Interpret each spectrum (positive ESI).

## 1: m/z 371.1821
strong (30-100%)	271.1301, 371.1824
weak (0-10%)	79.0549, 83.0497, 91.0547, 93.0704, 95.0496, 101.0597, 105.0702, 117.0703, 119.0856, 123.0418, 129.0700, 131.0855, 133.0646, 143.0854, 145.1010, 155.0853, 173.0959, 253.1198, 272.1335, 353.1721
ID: Best ion formula, uncertain: C20H28NaO5+. (p = 0.83). CE 27.5.
Annotated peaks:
  371.1824 C20H28NaO5+ precursor
  353.1721 C20H26NaO4+
  271.1301 C15H20NaO3+
  253.1198 C15H18NaO2+
  173.0959 C12H13O+
  155.0853 C12H11+
  145.1010 C11H13+
  143.0854 C11H11+
  133.0646 C9H9O+
  131.0855 C10H11+
  129.0700 C10H9+
  123.0418 C5H8NaO2+
  119.0856 C9H11+
  117.0703 C9H9+
  105.0702 C8H9+
  101.0597 C5H9O2+
  95.0496 C6H7O+
  93.0704 C7H9+
  91.0547 C7H7+
  83.0497 C5H7O+
  79.0549 C6H7+

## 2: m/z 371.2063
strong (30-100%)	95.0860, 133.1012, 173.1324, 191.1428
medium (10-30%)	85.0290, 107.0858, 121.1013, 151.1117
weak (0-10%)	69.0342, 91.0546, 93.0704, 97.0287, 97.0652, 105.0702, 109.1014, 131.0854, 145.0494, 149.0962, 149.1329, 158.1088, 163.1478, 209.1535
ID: C19H31O7+; most likely C19H30O7 as [M+H]+. No structure assigned. Class: Prenol lipids. (p = 0.84). CE 27.5.
Annotated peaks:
  209.1535 C13H21O2+
  191.1428 C13H19O+
  173.1324 C13H17+
  163.1478 C12H19+
  151.1117 C10H15O+
  149.1329 C11H17+
  149.0962 C10H13O+
  145.0494 C6H9O4+
  133.1012 C10H13+
  131.0854 C10H11+
  121.1013 C9H13+
  109.1014 C8H13+
  107.0858 C8H11+
  105.0702 C8H9+
  97.0652 C6H9O+
  97.0287 C5H5O2+
  95.0860 C7H11+
  93.0704 C7H9+
  91.0546 C7H7+
  85.0290 C4H5O2+
  69.0342 C4H5O+

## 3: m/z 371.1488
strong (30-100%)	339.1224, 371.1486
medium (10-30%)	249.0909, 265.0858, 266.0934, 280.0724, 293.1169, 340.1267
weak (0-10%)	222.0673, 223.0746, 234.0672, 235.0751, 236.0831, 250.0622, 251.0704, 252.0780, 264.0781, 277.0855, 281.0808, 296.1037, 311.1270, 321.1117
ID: Composition C21H23O6+; not identified further. (p = 0.94). CE 27.5.
Annotated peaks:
  371.1486 C21H23O6+ precursor
  339.1224 C20H19O5+
  321.1117 C20H17O4+
  293.1169 C19H17O3+
  281.0808 C17H13O4+
  280.0724 C17H12O4+•
  277.0855 C18H13O3+
  266.0934 C17H14O3+•
  265.0858 C17H13O3+
  251.0704 C16H11O3+
  249.0909 C17H13O2+
  235.0751 C16H11O2+
